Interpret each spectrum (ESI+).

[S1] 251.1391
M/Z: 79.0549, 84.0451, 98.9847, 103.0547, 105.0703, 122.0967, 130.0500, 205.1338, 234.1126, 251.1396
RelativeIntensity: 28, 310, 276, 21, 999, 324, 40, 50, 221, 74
ann: -, C4H6NO+, -, -, C8H9+, C8H12N+, C5H8NO3+, C12H17N2O+, C13H16NO3+, C13H19N2O3+ precursor
Call: Likely formula C13H18N2O3 ([M+H]+, ion C13H19N2O3+). Class: Carboxylic acids and derivatives. Estimated probability 0.98. CE 27.5.
Chance of each structure for C13H18N2O3 [M+H]+: 2-amino-5-oxo-5-(2-phenylethylamino)pentanoic acid, NC(CCC(=O)NCCc1ccccc1)C(=O)O (in silico) (0.23); something else (0.77)

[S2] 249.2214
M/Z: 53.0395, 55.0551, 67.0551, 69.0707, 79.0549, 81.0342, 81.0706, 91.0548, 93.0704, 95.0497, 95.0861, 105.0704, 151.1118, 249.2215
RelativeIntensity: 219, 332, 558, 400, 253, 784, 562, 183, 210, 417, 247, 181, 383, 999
ann: C4H5+, C4H7+, C5H7+, C5H9+, C6H7+, C5H5O+, C6H9+, C7H7+, C7H9+, C6H7O+, C7H11+, C8H9+, C10H15O+, C17H29O+ precursor
Call: Composition C17H29O+; not identified further. Estimated probability 1.00. CE 27.5.

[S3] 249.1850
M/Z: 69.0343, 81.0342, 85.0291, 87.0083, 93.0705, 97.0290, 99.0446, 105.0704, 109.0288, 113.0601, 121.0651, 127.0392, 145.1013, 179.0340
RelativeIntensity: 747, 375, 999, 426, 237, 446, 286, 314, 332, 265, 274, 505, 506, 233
ann: C4H5O+, C5H5O+, C4H5O2+, -, C7H9+, C5H5O2+, C5H7O2+, C8H9+, C6H5O2+, C6H9O2+, C8H9O+, -, C11H13+, -
Call: Composition C16H25O2+; not identified further. Estimated probability 0.99. CE 27.5.

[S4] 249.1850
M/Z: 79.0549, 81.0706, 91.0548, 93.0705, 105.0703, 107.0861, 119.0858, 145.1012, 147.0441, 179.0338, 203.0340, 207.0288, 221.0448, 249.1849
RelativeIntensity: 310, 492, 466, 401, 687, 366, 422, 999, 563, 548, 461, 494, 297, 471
ann: C6H7+, C6H9+, C7H7+, C7H9+, C8H9+, C8H11+, C9H11+, C11H13+, -, -, -, -, -, C16H25O2+ precursor
Call: Composition C16H25O2+; not identified further. Estimated probability 1.00. CE 27.5.

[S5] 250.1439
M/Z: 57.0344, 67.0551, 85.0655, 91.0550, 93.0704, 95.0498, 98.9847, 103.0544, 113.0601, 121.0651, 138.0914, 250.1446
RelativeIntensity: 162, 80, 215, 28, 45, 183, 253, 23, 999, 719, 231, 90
ann: -, -, C5H9O+, C7H7+, C7H9+, -, -, C8H7+, C6H9O2+, C8H9O+, C8H12NO+, C14H20NO3+ precursor
Call: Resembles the [M+H]+ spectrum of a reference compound (CCCC=CC(=O)NCCc1ccc(O)cc1, m/z 234.1489); the precursor differs by +O. 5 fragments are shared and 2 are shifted. Ion C14H20NO3+, neutral C14H19NO3. Treat the relationship as a lead only. CE 27.5.

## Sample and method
Organism listed for the study: Persicaria chinensis
Acquired on: Q Exactive
Dataset: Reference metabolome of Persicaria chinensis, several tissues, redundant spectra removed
